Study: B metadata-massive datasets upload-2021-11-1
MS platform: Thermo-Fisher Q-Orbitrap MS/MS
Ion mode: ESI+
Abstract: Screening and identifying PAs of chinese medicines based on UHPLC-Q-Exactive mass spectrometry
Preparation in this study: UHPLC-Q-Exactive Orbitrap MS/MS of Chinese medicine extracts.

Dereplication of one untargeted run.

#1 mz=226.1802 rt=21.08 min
56.965 = 4%; 57.071 = 100% <C4H9+>; 58.074 = 4%
67.055 = 3%; 68.998 = 9% <C3HO2+>; 84.960 = 12%
91.054 = 4%; 93.070 = 3%; 102.970 = 3%
116.972 = 2%; 125.060 = 7% <C7H9O2+>; 209.154 = 23% <C13H21O2+ (NH3 lost)>
ID: C13H24NO2+; most likely C13H20O2 as [M+NH4]+. No structure assigned. Estimated probability 0.96.
Structure candidates for C13H20O2 [M+NH4]+, most likely first: 4,6-ditert-butylpyran-2-one, CC(C)(C)c1cc(C(C)(C)C)oc(=O)c1: 6%; 4,5-ditert-butylpyran-2-one, CC(C)(C)c1coc(=O)cc1C(C)(C)C: 4%; not listed: 90%

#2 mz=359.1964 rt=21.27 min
55.055 = 6% <C4H7+>; 91.055 = 8% <C7H7+>; 115.055 = 6% <C9H7+>
129.070 = 6% <C10H9+>; 130.066 = 32% <C9H8N+>; 143.073 = 24% <C10H9N+•>
144.081 = 100% <C10H10N+>; 145.084 = 5%; 146.060 = 6% <C9H8NO+>
154.066 = 8% <C11H8N+>; 156.081 = 8% <C11H10N+>; 167.073 = 45% <C12H9N+•>
168.081 = 60% <C12H10N+>; 170.097 = 7% <C12H12N+>; 180.081 = 43% <C13H10N+>
181.088 = 9%; 182.096 = 6% <C13H12N+>; 324.159 = 13%
ID: C20H27N2O4+; most likely C20H26N2O4 as [M+H]+. No structure assigned. Estimated probability 0.93.
Structure candidates for C20H26N2O4 [M+H]+, most likely first: O=C(O)CCCCCCCC1NC(C(=O)O)Cc2c1[nH]c1ccccc21 (in silico): 10%; not listed: 90%

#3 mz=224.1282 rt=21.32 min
53.039 = 47% <C4H5+>; 55.935 = 14%; 56.943 = 63%
65.039 = 33% <C5H5+>; 67.055 = 14% <C5H7+>; 72.938 = 83%
79.054 = 37% <C6H7+>; 81.070 = 15% <C6H9+>; 90.948 = 42%
91.055 = 83% <C7H7+>; 91.858 = 11%; 93.070 = 100% <C7H9+>
95.050 = 53% <C6H7O+>; 113.964 = 12%; 131.975 = 68%
149.024 = 48%; 165.055 = 30% <C9H9O3+ (C3H9N lost)>; 167.087 = 12%
ID: The ion is C12H18NO3+. Estimated probability 0.97.

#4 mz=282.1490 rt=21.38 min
55.055 = 11% <C4H7+>; 67.055 = 8% <C5H7+>; 81.070 = 7% <C6H9+>
138.034 = 19%; 152.063 = 8%; 165.071 = 19% <C13H9+>
166.030 = 17%; 167.086 = 6% <C13H11+>; 178.066 = 6% <C13H8N+>
193.089 = 6%; 194.097 = 7% <C14H12N+ (C4H8O2 lost)>; 206.097 = 35% <C15H12N+ (C3H8O2 lost)>
207.104 = 100% <C15H13N+•>; 208.112 = 17% <C15H14N+ (C3H6O2 lost)>; 222.129 = 10% <C16H16N+ (C2H4O2 lost)>
235.100 = 31% <C16H13NO+•>; 250.123 = 64% <C17H16NO+ (CH4O lost)>; 282.149 = 18% <precursor>
ID: The ion is C18H20NO2+. Estimated probability 0.94.

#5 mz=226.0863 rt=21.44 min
55.055 = 3%; 56.965 = 6%; 57.935 = 3%
84.960 = 24%; 91.055 = 5% <C7H7+>; 102.970 = 6%
115.055 = 9% <C9H7+>; 116.972 = 8%; 128.062 = 8%
140.050 = 19% <C10H6N+ (C4H6O2 lost)>; 154.065 = 32% <C11H8N+ (C3H4O2 lost)>; 155.073 = 12% <C11H9N+•>
166.065 = 3%; 182.060 = 16% <C12H8NO+ (C2H4O lost)>; 183.068 = 100% <C12H9NO+•>
184.072 = 7%; 211.063 = 21% <C13H9NO2+•>; 226.086 = 55% <precursor>
ID: The ion is C14H12NO2+. Estimated probability 1.00.

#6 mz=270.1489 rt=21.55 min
55.055 = 6% <C4H7+>; 67.055 = 5% <C5H7+>; 91.054 = 6% <C7H7+>
95.086 = 5% <C7H11+>; 141.070 = 15% <C11H9+>; 155.086 = 5% <C12H11+>
166.066 = 7% <C12H8N+>; 167.074 = 8%; 168.081 = 14% <C12H10N+>
181.089 = 15% <C13H11N+•>; 194.096 = 7%; 208.112 = 20% <C15H14N+ (C2H6O2 lost)>
209.120 = 100% <C15H15N+•>; 210.124 = 5%; 224.144 = 54% <C16H18N+ (CH2O2 lost)>
252.138 = 82% <C17H18NO+ (H2O lost)>; 253.142 = 5%; 270.149 = 8% <precursor>
ID: C17H20NO2+; most likely C17H19NO2 as [M+H]+. No structure assigned. Estimated probability 0.96.

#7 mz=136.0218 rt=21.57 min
53.039 = 6%; 53.041 = 1%; 65.039 = 11% <C5H5+ (C2HNS lost)>
68.979 = 1%; 71.030 = 2%; 79.055 = 3%
81.070 = 2%; 91.055 = 8%; 93.058 = 2%
94.042 = 1%; 94.065 = 2%; 95.049 = 6%
95.055 = 1%; 102.944 = 1%; 105.045 = 1%
109.011 = 38% <C6H5S+ (HCN lost)>; 120.081 = 1%; 136.022 = 100% <precursor>
ID: The ion is C7H6NS+. Estimated probability 1.00.

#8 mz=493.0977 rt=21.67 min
71.014 = 16% <C3H3O2+>; 73.029 = 17%; 85.029 = 24% <C4H5O2+>
95.013 = 10% <C5H3O2+>; 95.049 = 10% <C6H7O+>; 113.023 = 7%
123.044 = 51% <C7H7O2+>; 124.016 = 11% <C6H4O3+•>; 134.036 = 13% <C8H6O2+•>
137.024 = 26% <C7H5O3+>; 167.034 = 21% <C8H7O4+>; 200.047 = 8%
228.041 = 7%; 243.066 = 11% <C14H11O4+>; 257.045 = 8% <C14H9O5+>
274.049 = 16% <C14H10O6+•>; 302.042 = 7%; 317.066 = 100% <C16H13O7+>
ID: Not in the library, but it fragments like Rhamnetin 3-galactoside (COc1cc(O)c2c(=O)c(OC3OC(CO)C(O)C(O)C3O)c(-c3ccc(O)c(O)c3)oc2c1) offset by +13.9793 = +O -H2. That gives C22H20O13 ([M+H]+). Reads as CH2 oxidized to a carbonyl. The link is tentative.

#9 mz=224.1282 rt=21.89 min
53.039 = 37% <C4H5+>; 56.943 = 73%; 65.039 = 36% <C5H5+>
67.055 = 11% <C5H7+>; 67.935 = 12%; 72.938 = 95%
79.055 = 43% <C6H7+>; 81.070 = 11% <C6H9+>; 90.948 = 37%
91.055 = 100% <C7H7+>; 93.071 = 73% <C7H9+>; 95.050 = 53% <C6H7O+>
100.895 = 10%; 113.964 = 28%; 121.029 = 15% <C7H5O2+>
131.975 = 57%; 132.959 = 12%; 149.024 = 48%
ID: The ion is C12H18NO3+. Estimated probability 0.97.

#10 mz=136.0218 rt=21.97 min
53.039 = 6%; 65.039 = 20% <C5H5+ (C2HNS lost)>; 79.055 = 3%
80.035 = 1%; 81.070 = 1%; 91.055 = 11%
93.058 = 5%; 94.041 = 3%; 95.049 = 7%
100.110 = 1%; 105.045 = 1%; 107.017 = 1%
109.011 = 48% <C6H5S+ (HCN lost)>; 110.015 = 2%; 110.073 = 1%
121.089 = 2%; 136.022 = 100% <precursor>
ID: The ion is C7H6NS+. Estimated probability 1.00.

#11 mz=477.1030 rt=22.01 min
71.013 = 10% <C3H3O2+>; 73.029 = 10% <C3H5O2+>; 79.054 = 4% <C6H7+>
85.029 = 16% <C4H5O2+>; 91.858 = 3%; 95.013 = 8% <C5H3O2+>
107.050 = 35% <C7H7O+>; 118.041 = 12% <C8H6O+•>; 121.029 = 13% <C7H5O2+>
124.016 = 10%; 128.062 = 4%; 132.045 = 14%
167.034 = 12% <C8H7O4+>; 184.053 = 3%; 212.047 = 5%
258.053 = 24% <C14H10O5+•>; 301.071 = 100% <C16H13O6+>; 302.073 = 4%
ID: C22H21O12+; most likely C22H20O12 as [M+H]+. No structure assigned. Estimated probability 0.99.
Structure candidates for C22H20O12 [M+H]+, most likely first: Rhamnocitrin 3-glucuronide, COc1cc(O)c2c(=O)c(OC3OC(C(=O)O)C(O)C(O)C3O)c(-c3ccc(O)cc3)oc2c1: 44%; not listed: 56%

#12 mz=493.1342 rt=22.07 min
69.034 = 16% <C4H5O+>; 81.034 = 13% <C5H5O+>; 85.029 = 24% <C4H5O2+>
92.026 = 14% <C6H4O+•>; 97.029 = 12% <C5H5O2+>; 111.044 = 15% <C6H7O2+>
167.034 = 70% <C8H7O4+>; 216.042 = 10% <C12H8O4+•>; 217.049 = 14% <C12H9O4+>
227.034 = 6% <C13H7O4+>; 231.066 = 13% <C13H11O4+>; 243.066 = 19% <C14H11O4+>
259.060 = 11% <C14H11O5+>; 287.055 = 10% <C15H11O6+>; 299.056 = 6% <C16H11O6+>
316.057 = 27%; 331.081 = 100% <C17H15O7+>; 332.085 = 10%
ID: The ion is C23H25O12+. Estimated probability 1.00.
